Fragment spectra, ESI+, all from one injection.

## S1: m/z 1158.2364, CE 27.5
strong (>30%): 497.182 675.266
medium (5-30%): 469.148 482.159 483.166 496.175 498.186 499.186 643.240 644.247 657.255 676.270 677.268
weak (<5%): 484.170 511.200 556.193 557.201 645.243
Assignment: Not annotated.

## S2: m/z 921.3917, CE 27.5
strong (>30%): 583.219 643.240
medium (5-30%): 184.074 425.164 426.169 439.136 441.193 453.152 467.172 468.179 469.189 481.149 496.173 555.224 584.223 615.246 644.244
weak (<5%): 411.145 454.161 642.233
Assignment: No annotation.

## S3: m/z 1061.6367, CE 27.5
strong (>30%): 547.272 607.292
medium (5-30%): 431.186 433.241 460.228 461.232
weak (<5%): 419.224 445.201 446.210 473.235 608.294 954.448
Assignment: Unknown.

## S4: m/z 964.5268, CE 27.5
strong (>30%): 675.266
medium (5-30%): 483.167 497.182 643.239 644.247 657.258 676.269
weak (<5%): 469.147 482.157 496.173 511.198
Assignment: No annotation.

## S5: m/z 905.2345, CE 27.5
strong (>30%): 163.039 [C9H7O3+] 277.071 [C14H13O6+] 303.050 [C15H11O7+]
medium (5-30%): 69.034 [C4H5O+] 85.029 [C4H5O2+] 97.029 [C5H5O2+] 115.039 [C5H7O3+] 135.044 [C8H7O2+] 145.028 [C9H5O2+] 217.050 [C12H9O4+] 295.081 [C14H15O7+]
weak (<5%): 71.050 [C4H7O+] 89.039 117.034 [C8H5O+]
Assignment: Composition C41H45O23+; not identified further.

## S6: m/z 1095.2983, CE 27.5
strong (>30%): 145.028 [C9H5O2+] 147.044 [C9H7O2+] 177.055 [C10H9O3+]
medium (5-30%): 89.039 [C7H5+] 91.055 [C7H7+] 117.034 [C8H5O+] 119.049 [C8H7O+] 149.060 [C9H9O2+] 309.097 [C15H17O7+]
weak (<5%): 81.034 [C5H5O+] 165.055 [C9H9O3+] 291.086 315.050 321.096 339.108 [C16H19O8+] 345.061 [C17H13O8+] 449.107
Assignment: Composition C52H55O26+; not identified further. Likely class: Flavonoids.

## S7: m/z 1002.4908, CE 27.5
strong (>30%): 81.034 [C5H5O+] 85.029 [C4H5O2+] 87.008 [C3H3O3+] 97.029 [C5H5O2+] 105.019 [C3H5O4+] 109.029 [C6H5O2+] 127.039 [C6H7O3+] 231.050 [C9H11O7+] 273.061 [C11H13O8+] 425.342 [C29H45O2+]
medium (5-30%): 99.045 [C5H7O2+] 107.086 [C8H11+] 111.044 [C6H7O2+] 121.101 [C9H13+] 145.050 [C6H9O4+] 159.029 [C6H7O5+] 161.133 [C12H17+] 169.050 [C8H9O4+] 175.148 [C13H19+] 187.060 [C8H11O5+] 189.040 [C7H9O6+] 203.180 [C15H23+] 213.039 [C9H9O6+] 249.061 [C9H13O8+] 339.071 [C15H15O9+] 453.337 [C30H45O3+] 461.093 [C18H21O14+] 471.348 [C30H47O4+]
Assignment: Ion C48H76NO21+, likely [M+NH4]+ of C48H72O21; structure open.

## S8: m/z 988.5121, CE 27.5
strong (>30%): 69.034 [C4H5O+] 81.034 [C5H5O+] 85.029 [C4H5O2+] 87.008 [C3H3O3+] 95.086 [C7H11+] 97.029 [C5H5O2+] 105.019 [C3H5O4+] 109.029 [C6H5O2+] 109.102 [C8H13+] 127.039 [C6H7O3+] 231.050 [C9H11O7+] 273.061 [C11H13O8+]
medium (5-30%): 81.071 [C6H9+] 107.086 [C8H11+] 123.117 [C9H15+] 145.050 [C6H9O4+] 149.133 [C11H17+] 169.050 [C8H9O4+] 189.040 [C7H9O6+] 213.039 [C9H9O6+] 219.138 [C14H19O2+] 249.060 [C9H13O8+] 339.071 [C15H15O9+] 357.082 [C15H17O10+] 443.082 [C18H19O13+] 457.368 [C30H49O3+] 461.093 [C18H21O14+] 479.104 [C18H23O15+]
Assignment: Ion C48H78NO20+, likely [M+NH4]+ of C48H74O20; structure open.

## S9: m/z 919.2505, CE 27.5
strong (>30%): 145.029 [C9H5O2+] 177.055 [C10H9O3+] 291.086 [C15H15O6+] 303.050 [C15H11O7+]
medium (5-30%): 85.029 [C4H5O2+] 117.034 [C8H5O+] 231.065 [C13H11O4+] 309.097 [C15H17O7+]
weak (<5%): 71.050 89.039 97.029 137.060 149.060
Assignment: Composition C42H47O23+; not identified further.

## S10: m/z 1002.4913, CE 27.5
strong (>30%): 81.034 [C5H5O+] 85.029 [C4H5O2+] 87.008 [C3H3O3+] 97.029 [C5H5O2+] 105.019 [C3H5O4+] 109.029 [C6H5O2+] 127.039 [C6H7O3+] 231.050 [C9H11O7+] 273.060 [C11H13O8+] 425.342 [C29H45O2+]
medium (5-30%): 99.045 [C5H7O2+] 107.086 [C8H11+] 121.101 [C9H13+] 145.050 [C6H9O4+] 151.039 [C8H7O3+] 159.029 [C6H7O5+] 169.050 [C8H9O4+] 175.148 [C13H19+] 177.164 [C13H21+] 187.060 [C8H11O5+] 189.040 [C7H9O6+] 203.179 [C15H23+] 213.039 [C9H9O6+] 249.061 [C9H13O8+] 339.071 [C15H15O9+] 453.337 [C30H45O3+] 461.094 [C18H21O14+] 471.347 [C30H47O4+]
Assignment: Ion C48H76NO21+, likely [M+NH4]+ of C48H72O21; structure open.

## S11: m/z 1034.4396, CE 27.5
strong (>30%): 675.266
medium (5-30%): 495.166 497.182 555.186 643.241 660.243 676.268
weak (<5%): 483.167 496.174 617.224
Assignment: No confident match or formula.

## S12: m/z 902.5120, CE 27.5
strong (>30%): 67.055 [C5H7+] 79.055 [C6H7+] 81.071 [C6H9+] 93.070 [C7H9+] 95.086 [C7H11+] 283.154 [C15H23O5+] 335.258 [C21H35O3+] 543.368 [C33H51O6+]
medium (5-30%): 69.071 [C5H9+] 81.034 [C5H5O+] 83.050 [C5H7O+] 83.086 [C6H11+] 85.029 [C4H5O2+] 91.055 [C7H7+] 97.029 [C5H5O2+] 105.070 [C8H9+] 107.086 [C8H11+] 109.102 [C8H13+] 117.070 [C9H9+] 119.086 [C9H11+] 121.101 [C9H13+] 131.086 [C10H11+] 135.117 [C10H15+] 145.101 [C11H13+] 163.112 [C11H15O+] 227.128 [C12H19O4+] 261.221 [C18H29O+] 676.479 [C39H66NO8+]
Assignment: Ion C45H76NO17+, likely [M+NH4]+ of C45H72O17; structure open.

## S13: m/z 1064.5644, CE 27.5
strong (>30%): 85.029 [C4H5O2+] 87.008 [C3H3O3+] 95.086 [C7H11+] 97.029 [C5H5O2+] 105.019 [C3H5O4+] 109.029 [C6H5O2+] 109.102 [C8H13+] 127.039 [C6H7O3+] 145.050 [C6H9O4+] 231.050 [C9H11O7+] 249.061 [C9H13O8+] 439.357 [C30H47O2+] 457.368 [C30H49O3+]
medium (5-30%): 81.034 [C5H5O+] 81.071 [C6H9+] 93.070 [C7H9+] 99.045 [C5H7O2+] 107.086 [C8H11+] 121.101 [C9H13+] 123.117 [C9H15+] 135.117 [C10H15+] 147.117 [C11H15+] 149.133 [C11H17+] 191.180 [C14H23+] 201.127 [C14H17O+] 213.039 [C9H9O6+] 219.138 [C14H19O2+] 393.102
Assignment: Ion C51H86NO22+, likely [M+NH4]+ of C51H82O22; structure open.

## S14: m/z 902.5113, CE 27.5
strong (>30%): 67.055 [C5H7+] 79.055 [C6H7+] 81.071 [C6H9+] 91.055 [C7H7+] 93.070 [C7H9+] 95.086 [C7H11+] 107.086 [C8H11+] 283.154 [C15H23O5+] 335.258 [C21H35O3+] 543.368 [C33H51O6+]
medium (5-30%): 69.071 [C5H9+] 81.034 [C5H5O+] 83.050 [C5H7O+] 83.086 [C6H11+] 85.029 [C4H5O2+] 97.029 [C5H5O2+] 105.070 [C8H9+] 109.102 [C8H13+] 117.070 [C9H9+] 119.086 [C9H11+] 121.101 [C9H13+] 131.086 [C10H11+] 133.101 [C10H13+] 135.117 [C10H15+] 145.101 [C11H13+] 163.112 [C11H15O+] 261.221 [C18H29O+] 676.477
Assignment: Ion C45H76NO17+, likely [M+NH4]+ of C45H72O17; structure open.

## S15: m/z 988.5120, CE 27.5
strong (>30%): 69.034 [C4H5O+] 81.034 [C5H5O+] 85.029 [C4H5O2+] 87.008 [C3H3O3+] 95.086 [C7H11+] 97.029 [C5H5O2+] 105.019 [C3H5O4+] 109.029 [C6H5O2+] 127.039 [C6H7O3+] 231.050 [C9H11O7+] 273.061 [C11H13O8+]
medium (5-30%): 81.071 [C6H9+] 99.045 [C5H7O2+] 107.086 [C8H11+] 109.102 [C8H13+] 121.102 [C9H13+] 145.050 [C6H9O4+] 169.050 [C8H9O4+] 189.040 [C7H9O6+] 213.039 [C9H9O6+] 219.138 [C14H19O2+] 249.061 [C9H13O8+] 339.071 [C15H15O9+] 439.358 [C30H47O2+] 443.083 [C18H19O13+] 457.368 [C30H49O3+] 461.094 [C18H21O14+] 479.104 [C18H23O15+]
Assignment: Ion C48H78NO20+, likely [M+NH4]+ of C48H74O20; structure open.

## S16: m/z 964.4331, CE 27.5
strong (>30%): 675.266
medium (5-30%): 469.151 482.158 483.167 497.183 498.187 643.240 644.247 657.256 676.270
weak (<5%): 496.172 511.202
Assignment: Unknown.

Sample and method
Source given for the study: Adiantum capillus-veneris
Instrument: Q Exactive
Study: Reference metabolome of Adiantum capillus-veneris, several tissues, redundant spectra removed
